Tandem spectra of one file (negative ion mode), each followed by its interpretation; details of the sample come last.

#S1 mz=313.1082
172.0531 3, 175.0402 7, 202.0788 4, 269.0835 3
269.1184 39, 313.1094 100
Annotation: C18H17O5-; most likely C18H18O5 as [M-H]-. No structure assigned.
Ranked candidates for C18H18O5 [M-H]-: CC1CC=CCc2ccc(o2)Cc2cc(O)cc(O)c2C(=O)O1 (in silico): 8% | Agrimonolide, COc1ccc(CCC2Cc3cc(O)cc(O)c3C(=O)O2)cc1: 5% | none of these: 87%
Assigned peaks: m/z 175.0402 C10H7O3- loss of C8H10O2 | m/z 269.1184 C17H17O3- loss of CO2 | m/z 313.1094 precursor

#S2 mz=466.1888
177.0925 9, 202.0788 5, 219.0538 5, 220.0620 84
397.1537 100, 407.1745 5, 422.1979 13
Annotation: Unassigned.

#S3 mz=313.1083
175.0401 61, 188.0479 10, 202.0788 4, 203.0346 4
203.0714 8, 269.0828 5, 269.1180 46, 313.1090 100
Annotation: C18H17O5-; most likely C18H18O5 as [M-H]-. No structure assigned.
Ranked candidates for C18H18O5 [M-H]-: CC1CC=CCc2ccc(o2)Cc2cc(O)cc(O)c2C(=O)O1 (in silico): 8% | Agrimonolide, COc1ccc(CCC2Cc3cc(O)cc(O)c3C(=O)O2)cc1: 5% | none of these: 87%
Assigned peaks: m/z 175.0401 C10H7O3- loss of C8H10O2 | m/z 188.0479 C11H8O3-• | m/z 203.0346 C11H7O4- loss of C7H10O | m/z 203.0714 C12H11O3- loss of C6H6O2 | m/z 269.0828 C16H13O4- loss of C2H4O | m/z 269.1180 C17H17O3- loss of CO2 | m/z 313.1090 precursor

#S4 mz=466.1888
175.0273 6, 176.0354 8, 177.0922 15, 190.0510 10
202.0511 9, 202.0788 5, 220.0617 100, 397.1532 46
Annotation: No confident match or formula.

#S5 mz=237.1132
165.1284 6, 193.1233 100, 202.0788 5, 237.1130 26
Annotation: C13H17O4-; most likely C13H18O4 as [M-H]-. No structure assigned.
Assigned peaks: m/z 165.1284 C11H17O- loss of C2O3 | m/z 193.1233 C12H17O2- loss of CO2 | m/z 237.1130 precursor

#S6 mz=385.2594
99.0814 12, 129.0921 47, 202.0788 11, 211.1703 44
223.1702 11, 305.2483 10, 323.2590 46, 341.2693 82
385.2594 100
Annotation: The ion is C21H37O6-. Likely class: Fatty Acyls.
Assigned peaks: m/z 99.0814 C6H11O- | m/z 129.0921 C7H13O2- | m/z 211.1703 C13H23O2- loss of C8H14O4 | m/z 223.1702 C14H23O2- loss of C7H14O4 | m/z 305.2483 C20H33O2- loss of CH4O4 | m/z 323.2590 C20H35O3- loss of CH2O3 | m/z 341.2693 C20H37O4- loss of CO2 | m/z 385.2594 precursor

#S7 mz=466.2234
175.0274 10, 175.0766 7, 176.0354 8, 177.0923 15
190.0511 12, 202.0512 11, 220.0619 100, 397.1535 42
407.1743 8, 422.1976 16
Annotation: Best ion formula, uncertain: C27H32NO6-.
Assigned peaks: m/z 175.0766 C11H11O2- | m/z 176.0354 C9H6NO3- | m/z 177.0923 C11H13O2- | m/z 190.0511 C10H8NO3- | m/z 202.0512 C11H8NO3- | m/z 220.0619 C11H10NO4- | m/z 397.1535 C22H23NO6-• | m/z 422.1976 C25H28NO5- loss of C2H4O

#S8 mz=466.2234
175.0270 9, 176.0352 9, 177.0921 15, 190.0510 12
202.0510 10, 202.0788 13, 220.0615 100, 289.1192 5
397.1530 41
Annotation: Best ion formula, uncertain: C27H32NO6-.
Assigned peaks: m/z 176.0352 C9H6NO3- | m/z 177.0921 C11H13O2- | m/z 190.0510 C10H8NO3- | m/z 202.0510 C11H8NO3- | m/z 220.0615 C11H10NO4- | m/z 397.1530 C22H23NO6-•

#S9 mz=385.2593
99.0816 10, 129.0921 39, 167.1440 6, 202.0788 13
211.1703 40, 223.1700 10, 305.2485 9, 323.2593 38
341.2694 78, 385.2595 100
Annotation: The ion is C21H37O6-. Likely class: Fatty Acyls.
Assigned peaks: m/z 99.0816 C6H11O- | m/z 129.0921 C7H13O2- | m/z 167.1440 C11H19O- | m/z 211.1703 C13H23O2- loss of C8H14O4 | m/z 223.1700 C14H23O2- loss of C7H14O4 | m/z 305.2485 C20H33O2- loss of CH4O4 | m/z 323.2593 C20H35O3- loss of CH2O3 | m/z 341.2694 C20H37O4- loss of CO2 | m/z 385.2595 precursor

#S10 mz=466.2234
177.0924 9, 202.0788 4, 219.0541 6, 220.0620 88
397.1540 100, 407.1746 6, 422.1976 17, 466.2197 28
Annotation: Best ion formula, uncertain: C27H32NO6-.
Assigned peaks: m/z 177.0924 C11H13O2- | m/z 220.0620 C11H10NO4- | m/z 397.1540 C22H23NO6-• | m/z 422.1976 C25H28NO5- loss of C2H4O | m/z 466.2197 precursor

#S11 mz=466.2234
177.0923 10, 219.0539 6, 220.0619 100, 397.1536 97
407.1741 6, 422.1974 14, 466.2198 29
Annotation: Best ion formula, uncertain: C27H32NO6-.
Assigned peaks: m/z 177.0923 C11H13O2- | m/z 220.0619 C11H10NO4- | m/z 397.1536 C22H23NO6-• | m/z 422.1974 C25H28NO5- loss of C2H4O | m/z 466.2198 precursor

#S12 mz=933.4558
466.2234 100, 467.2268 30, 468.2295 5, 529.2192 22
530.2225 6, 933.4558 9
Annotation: Unassigned.

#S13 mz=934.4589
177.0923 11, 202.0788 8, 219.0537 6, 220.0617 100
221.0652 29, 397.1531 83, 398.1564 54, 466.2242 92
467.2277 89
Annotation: Not annotated.

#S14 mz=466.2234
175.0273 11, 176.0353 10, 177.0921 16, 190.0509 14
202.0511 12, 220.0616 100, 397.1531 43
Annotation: Best ion formula, uncertain: C27H32NO6-.
Assigned peaks: m/z 175.0273 C9H5NO3-• | m/z 176.0353 C9H6NO3- | m/z 177.0921 C11H13O2- | m/z 190.0509 C10H8NO3- | m/z 202.0511 C11H8NO3- | m/z 220.0616 C11H10NO4- | m/z 397.1531 C22H23NO6-•

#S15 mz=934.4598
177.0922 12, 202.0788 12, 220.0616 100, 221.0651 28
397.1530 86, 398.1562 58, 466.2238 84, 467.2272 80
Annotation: Unassigned.

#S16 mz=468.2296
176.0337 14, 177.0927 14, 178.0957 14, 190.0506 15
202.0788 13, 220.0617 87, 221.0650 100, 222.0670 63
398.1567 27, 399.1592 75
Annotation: No annotation.

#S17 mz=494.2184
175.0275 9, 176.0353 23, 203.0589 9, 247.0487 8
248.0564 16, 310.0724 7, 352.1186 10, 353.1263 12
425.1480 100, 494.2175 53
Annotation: The ion is C28H32NO7-.
Assigned peaks: m/z 176.0353 C9H6NO3- | m/z 248.0564 C12H10NO5- | m/z 310.0724 C17H12NO5- loss of C11H20O2 | m/z 352.1186 C20H18NO5- loss of C8H14O2 | m/z 353.1263 C20H19NO5-• | m/z 425.1480 C23H23NO7-• | m/z 494.2175 precursor

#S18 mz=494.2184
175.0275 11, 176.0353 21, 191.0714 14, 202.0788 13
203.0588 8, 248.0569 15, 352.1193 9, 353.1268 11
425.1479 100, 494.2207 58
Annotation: The ion is C28H32NO7-.
Assigned peaks: m/z 175.0275 C9H5NO3-• | m/z 176.0353 C9H6NO3- | m/z 191.0714 C11H11O3- | m/z 248.0569 C12H10NO5- | m/z 352.1193 C20H18NO5- loss of C8H14O2 | m/z 353.1268 C20H19NO5-• | m/z 425.1479 C23H23NO7-• | m/z 494.2207 precursor

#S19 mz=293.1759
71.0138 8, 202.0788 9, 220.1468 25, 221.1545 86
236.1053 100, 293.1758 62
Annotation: The ion is C17H25O4-.
Assigned peaks: m/z 71.0138 C3H3O2- | m/z 220.1468 C14H20O2-• | m/z 221.1545 C14H21O2- loss of C3H4O2 | m/z 236.1053 C13H16O4-• | m/z 293.1758 precursor

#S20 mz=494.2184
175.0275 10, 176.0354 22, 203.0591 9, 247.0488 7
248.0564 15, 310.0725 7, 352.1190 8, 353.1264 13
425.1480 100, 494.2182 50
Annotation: The ion is C28H32NO7-.
Assigned peaks: m/z 176.0354 C9H6NO3- | m/z 248.0564 C12H10NO5- | m/z 310.0725 C17H12NO5- loss of C11H20O2 | m/z 352.1190 C20H18NO5- loss of C8H14O2 | m/z 353.1264 C20H19NO5-• | m/z 425.1480 C23H23NO7-• | m/z 494.2182 precursor

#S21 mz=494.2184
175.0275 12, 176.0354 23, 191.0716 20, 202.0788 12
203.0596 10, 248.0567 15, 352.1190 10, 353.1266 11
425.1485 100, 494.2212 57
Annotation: C28H32NO7-; most likely C28H33NO7 as [M-H]-. No structure assigned.
Assigned peaks: m/z 175.0275 C9H5NO3-• | m/z 176.0354 C9H6NO3- | m/z 191.0716 C11H11O3- | m/z 248.0567 C12H10NO5- | m/z 352.1190 C20H18NO5- loss of C8H14O2 | m/z 353.1266 C20H19NO5-• | m/z 425.1485 C23H23NO7-• | m/z 494.2212 precursor

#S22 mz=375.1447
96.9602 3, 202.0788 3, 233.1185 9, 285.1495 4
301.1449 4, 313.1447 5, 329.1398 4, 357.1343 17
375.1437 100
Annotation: The ion is C20H23O7-.
Assigned peaks: m/z 233.1185 C14H17O3- loss of C6H6O4 | m/z 285.1495 C18H21O3- loss of C2H2O4 | m/z 301.1449 C18H21O4- loss of C2H2O3 | m/z 313.1447 C19H21O4- loss of CH2O3 | m/z 329.1398 C19H21O5- loss of CH2O2 | m/z 357.1343 C20H21O6- loss of H2O | m/z 375.1437 precursor

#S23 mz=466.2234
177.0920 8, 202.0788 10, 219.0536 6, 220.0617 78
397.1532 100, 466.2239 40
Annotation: Best ion formula, uncertain: C27H32NO6-.
Assigned peaks: m/z 177.0920 C11H13O2- | m/z 220.0617 C11H10NO4- | m/z 397.1532 C22H23NO6-• | m/z 466.2239 precursor

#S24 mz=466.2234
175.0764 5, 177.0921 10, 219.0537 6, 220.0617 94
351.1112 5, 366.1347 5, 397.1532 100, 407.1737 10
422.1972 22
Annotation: Best ion formula, uncertain: C27H32NO6-.
Assigned peaks: m/z 175.0764 C11H11O2- | m/z 177.0921 C11H13O2- | m/z 220.0617 C11H10NO4- | m/z 366.1347 C21H20NO5- loss of C6H12O | m/z 397.1532 C22H23NO6-• | m/z 407.1737 C24H25NO5-• | m/z 422.1972 C25H28NO5- loss of C2H4O

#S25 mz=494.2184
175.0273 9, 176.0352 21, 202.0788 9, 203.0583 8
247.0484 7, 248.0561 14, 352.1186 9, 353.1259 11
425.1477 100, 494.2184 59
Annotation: The ion is C28H32NO7-.
Assigned peaks: m/z 176.0352 C9H6NO3- | m/z 248.0561 C12H10NO5- | m/z 352.1186 C20H18NO5- loss of C8H14O2 | m/z 353.1259 C20H19NO5-• | m/z 425.1477 C23H23NO7-• | m/z 494.2184 precursor

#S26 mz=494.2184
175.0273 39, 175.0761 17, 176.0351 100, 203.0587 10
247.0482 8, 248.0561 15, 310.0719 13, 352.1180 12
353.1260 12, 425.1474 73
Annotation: The ion is C28H32NO7-.
Assigned peaks: m/z 175.0273 C9H5NO3-• | m/z 175.0761 C11H11O2- | m/z 176.0351 C9H6NO3- | m/z 203.0587 C11H9NO3-• | m/z 248.0561 C12H10NO5- | m/z 310.0719 C17H12NO5- loss of C11H20O2 | m/z 353.1260 C20H19NO5-• | m/z 425.1474 C23H23NO7-•

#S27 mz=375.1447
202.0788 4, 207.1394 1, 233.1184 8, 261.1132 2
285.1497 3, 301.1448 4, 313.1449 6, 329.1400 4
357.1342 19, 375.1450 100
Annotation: The ion is C20H23O7-.
Assigned peaks: m/z 207.1394 C13H19O2- loss of C7H4O5 | m/z 233.1184 C14H17O3- loss of C6H6O4 | m/z 261.1132 C15H17O4- loss of C5H6O3 | m/z 285.1497 C18H21O3- loss of C2H2O4 | m/z 301.1448 C18H21O4- loss of C2H2O3 | m/z 313.1449 C19H21O4- loss of CH2O3 | m/z 329.1400 C19H21O5- loss of CH2O2 | m/z 357.1342 C20H21O6- loss of H2O | m/z 375.1450 precursor

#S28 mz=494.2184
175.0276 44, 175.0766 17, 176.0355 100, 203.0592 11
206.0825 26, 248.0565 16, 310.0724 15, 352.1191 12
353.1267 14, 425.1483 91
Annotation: The ion is C28H32NO7-.
Assigned peaks: m/z 175.0276 C9H5NO3-• | m/z 175.0766 C11H11O2- | m/z 176.0355 C9H6NO3- | m/z 203.0592 C11H9NO3-• | m/z 206.0825 C11H12NO3- | m/z 248.0565 C12H10NO5- | m/z 310.0724 C17H12NO5- loss of C11H20O2 | m/z 352.1191 C20H18NO5- loss of C8H14O2 | m/z 353.1267 C20H19NO5-• | m/z 425.1483 C23H23NO7-•

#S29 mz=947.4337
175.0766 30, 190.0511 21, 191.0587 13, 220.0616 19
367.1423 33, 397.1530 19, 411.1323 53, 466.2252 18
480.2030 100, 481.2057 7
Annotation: Unknown.

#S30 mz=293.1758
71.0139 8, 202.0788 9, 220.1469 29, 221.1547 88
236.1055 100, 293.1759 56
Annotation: C17H25O4-; most likely C17H26O4 as [M-H]-. No structure assigned.
Ranked candidates for C17H26O4 [M-H]-: CC(C)(C)C1=CC(O)(CCC(=O)O)C=C(C(C)(C)C)C1=O: 37% | CCOC(=O)C1=CC(O)(C(C)(C)C)C(=O)C(C(C)(C)C)=C1: 4% | (3,5-ditert-butyl-4-hydroxyphenyl) 3-hydroxypropanoate, CC(C)(C)c1cc(OC(=O)CCO)cc(C(C)(C)C)c1O: 4% | none of these: 55%
Assigned peaks: m/z 71.0139 C3H3O2- | m/z 220.1469 C14H20O2-• | m/z 221.1547 C14H21O2- loss of C3H4O2 | m/z 236.1055 C13H16O4-• | m/z 293.1759 precursor
